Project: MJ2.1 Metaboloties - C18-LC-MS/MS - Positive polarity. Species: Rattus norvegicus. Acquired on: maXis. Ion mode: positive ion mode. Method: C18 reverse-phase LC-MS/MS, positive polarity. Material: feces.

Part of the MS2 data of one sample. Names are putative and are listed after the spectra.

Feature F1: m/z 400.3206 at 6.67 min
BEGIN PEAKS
359.2947; 100.0% C24H39O2+ loss of C2H3N
323.2731; 55.3% C24H35+ loss of C2H7NO2
163.1481; 36.0% C12H19+
149.1324; 50.1% C11H17+
135.1168; 55.0% C10H15+
121.1012; 28.6% C9H13+
109.1012; 42.8% C8H13+
107.0854; 26.6% C8H11+
95.0855; 44.0% C7H11+
81.0700; 45.3% C6H9+
END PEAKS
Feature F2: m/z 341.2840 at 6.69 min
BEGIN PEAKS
341.2823; 61.2% C24H37O+ precursor
324.2753; 8.4%
323.2734; 100.0% C24H35+ loss of H2O
213.1635; 22.0% C16H21+
187.1484; 9.0% C14H19+
133.1009; 8.2% C10H13+
109.1018; 11.5% C8H13+
95.0858; 8.8% C7H11+
85.0649; 11.8% C5H9O+
81.0701; 8.5% C6H9+
END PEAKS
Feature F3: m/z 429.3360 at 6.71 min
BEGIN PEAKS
429.3324; 25.0% C28H45O3+ precursor
411.3248; 11.9% C28H43O2+ loss of H2O
307.2260; 4.6% C19H31O3+
289.2153; 4.9% C19H29O2+
177.0907; 5.1% C11H13O2+
151.0757; 8.3% C9H11O2+
149.0961; 100.0% C10H13O+
109.1012; 4.6% C8H13+
95.0856; 12.1% C7H11+
69.0702; 9.4% C5H9+
END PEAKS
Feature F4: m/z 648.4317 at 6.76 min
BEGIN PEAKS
291.2300; 9.3%
259.1317; 7.5%
247.2049; 9.7% C17H27O+
175.0965; 7.5% C8H15O4+
131.0705; 10.5% C6H11O3+
103.0389; 100.0% C4H7O3+
89.0596; 7.6% C4H9O2+
87.0442; 33.2% C4H7O2+
85.1011; 10.2% C6H13+
71.0858; 11.0% C5H11+
END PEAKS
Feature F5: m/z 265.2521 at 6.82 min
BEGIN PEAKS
265.2520; 100.0% C18H33O+ precursor
247.2416; 54.4% C18H31+ loss of H2O
135.1169; 44.0% C10H15+
121.1011; 31.8% C9H13+
109.1012; 46.0% C8H13+
97.1012; 55.8% C7H13+
95.0856; 68.1% C7H11+
83.0856; 71.7% C6H11+
81.0700; 63.7% C6H9+
69.0701; 67.0% C5H9+
END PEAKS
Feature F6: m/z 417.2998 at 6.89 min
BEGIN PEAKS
417.2997; 12.6% C26H41O4+ precursor
399.2880; 20.4% C26H39O3+ loss of H2O
205.1226; 17.1% C13H17O2+
203.1066; 9.4% C13H15O2+
191.1064; 13.3% C12H15O2+
177.0911; 14.9% C11H13O2+
175.1117; 8.0% C12H15O+
165.0912; 100.0% C10H13O2+
149.0962; 10.2% C10H13O+
95.0854; 14.7% C7H11+
END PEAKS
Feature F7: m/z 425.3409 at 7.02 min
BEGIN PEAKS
425.3415; 100.0% C29H45O2+ precursor
407.3304; 20.8% C29H43O+ loss of H2O
313.2140; 12.6%
285.2202; 43.9% C20H29O+
173.0966; 15.8% C12H13O+
165.0907; 15.1% C10H13O2+
159.0810; 12.6% C11H11O+
145.1013; 15.7% C11H13+
71.0858; 13.1% C5H11+
69.0702; 7.2% C5H9+
END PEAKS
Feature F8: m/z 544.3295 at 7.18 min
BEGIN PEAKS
430.3397; 4.3%
429.3364; 37.5%
205.1223; 7.2% C13H17O2+
191.1064; 50.9% C12H15O2+
151.0754; 100.0% C9H11O2+
84.0807; 7.7%
END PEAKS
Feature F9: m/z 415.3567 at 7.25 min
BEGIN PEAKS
397.3471; 100.0% C28H45O+ loss of H2O
379.3367; 42.0% C28H43+ loss of 2 H2O
171.1168; 25.5% C13H15+
147.1168; 19.2% C11H15+
137.0961; 18.7% C9H13O+
135.1167; 16.6% C10H15+
119.0855; 38.0% C9H11+
111.0805; 30.0% C7H11O+
109.1012; 33.9% C8H13+
95.0855; 30.0% C7H11+
END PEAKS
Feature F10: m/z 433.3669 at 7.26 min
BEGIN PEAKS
415.3590; 11.9%
398.3487; 15.7%
397.3466; 100.0% C28H45O+ loss of 2 H2O
379.3364; 36.7% C28H43+ loss of 3 H2O
171.1170; 21.4% C13H15+
147.1169; 18.5% C11H15+
119.0855; 19.8% C9H11+
111.0803; 20.2% C7H11O+
109.1010; 19.8% C8H13+
95.0855; 16.4% C7H11+
END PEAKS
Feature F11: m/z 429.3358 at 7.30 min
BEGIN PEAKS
429.3364; 100.0% C28H45O3+ precursor
411.3281; 9.4%
387.3266; 5.8% C26H43O2+ loss of C2H2O
305.2471; 3.3% C20H33O2+
290.2191; 3.8%
289.2158; 42.7% C19H29O2+
289.1798; 12.3% C18H25O3+
275.1996; 4.2% C18H27O2+
107.0854; 8.5% C8H11+
83.0857; 5.8% C6H11+
END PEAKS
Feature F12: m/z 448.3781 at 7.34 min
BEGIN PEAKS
413.3412; 100.0% C28H45O2+ loss of H2O + NH3
395.3299; 56.3% C28H43O+ loss of 2 H2O + NH3
283.2035; 26.3%
219.2105; 44.6% C16H27+
161.0963; 24.1% C11H13O+
121.1010; 44.2% C9H13+
109.1013; 42.1% C8H13+
107.0856; 38.8% C8H11+
95.0855; 52.3% C7H11+
81.0700; 23.3% C6H9+
END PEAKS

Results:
F1 (400.3206): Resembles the [M+H]+ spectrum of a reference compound (CC(CCC(=O)O)C1CCC2C3CCC4CC(NCC(=O)O)CCC4(C)C3CCC12C, m/z 434.3265); the precursor differs by -H2O2. Ion C26H42NO2+, neutral C26H41NO2. Likely change: H2O2 fewer. The scaffold is a hypothesis.
F2 (341.2840): The ion is C24H37O+.
Ranked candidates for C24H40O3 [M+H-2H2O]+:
0.14 CC(CCC=O)C1CCC2C3C(O)CC4CCCCC4(C)C3CC(O)C12C
0.11 CC(CCCO)C1CCC2C3CCC4CC(O)CCC4(C)C3CC(=O)C12C
0.04 C=CCC(C)C1CCC2C3C(O)CC4CC(O)CCC4(C)C3CC(O)C12C (in silico)
0.71 other
F3 (429.3360): The ion is C28H45O3+.
F4 (648.4317): C33H62NO11+; most likely C33H58O11 as [M+NH4]+. No structure assigned.
Ranked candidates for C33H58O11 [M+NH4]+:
0.11 CCCCCCCCCc1ccc(OCCOCCOCCOCCOCCOCCOCCOCCOCC(=O)O)cc1 (in silico)
0.05 CCC(C)CCC(CC)c1ccc(OCCOCCOCCOCCOCCOCCOCCOCCOCC(=O)O)cc1
0.84 other
F5 (265.2521): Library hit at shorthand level: FA 18:1 | C18H34O2 | [M+H-H2O]+.
F6 (417.2998): The ion is C26H41O4+. Class: Prenol lipids.
F7 (425.3409): The ion is C29H45O2+. Class: Steroids and steroid derivatives.
Ranked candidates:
0.23 7-Oxocholesteryl acetate, CC(=O)OC1CCC2(C)C(=CC(=O)C3C2CCC2(C)C(C(C)CCCC(C)C)CCC32)C1 as [M+H-H2O]+
0.06 CC(=O)OC1=CC2=CC=C3C(CCC4(C)C3CCC4C(C)CCCC(C)C)C2(C)CC1 as [M+H]+
0.05 CC(C)CCCC(C)C1CCC2C3CC(=C=O)C4CC(=C=O)CCC4(C)C3CCC12C as [M+H]+
0.66 other
F8 (544.3295): C28H50NO7S+; most likely C28H46O7S as [M+NH4]+. No structure assigned. Class: Prenol lipids.
Ranked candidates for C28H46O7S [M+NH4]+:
0.20 Cc1c(OS(=O)(=O)O)cc2c(c1C)OC(C)(CCCC(C)CCCC(C)CCCC(C)C(=O)O)CC2 (in silico)
0.03 Cc1c(OS(=O)(=O)O)cc2c(c1C)OC(C)(CCCCC(C)CCC(C)CCCC(C)C(=O)O)CC2
0.77 other
F9 (415.3567): C28H47O2+; most likely C28H46O2 as [M+H]+. No structure assigned. Class: Steroids and steroid derivatives.
F10 (433.3669): C28H49O3+; most likely C28H48O3 as [M+H]+. No structure assigned. Class: Steroids and steroid derivatives.
F11 (429.3358): The ion is C28H45O3+.
F12 (448.3781): C28H50NO3+; most likely C28H46O3 as [M+NH4]+. No structure assigned.
Ranked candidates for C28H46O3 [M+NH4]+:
0.07 CC(C)CCCC(C)C1CC=C2C(=O)CCC3C(C)C(O)CCC3(C)C(=O)CCC21C
0.04 4alpha-carboxy-5alpha-cholest-8-ene-3beta-ol, CC(C)CCCC(C)C1CCC2C3=C(CCC21C)C1(C)CCC(O)C(C(=O)O)C1CC3
0.04 C=C1C(=CC=C2CCCC3(C)C2CCC3C(C)CCCC(C)(C)O)CC(O)CC1CO
0.85 other
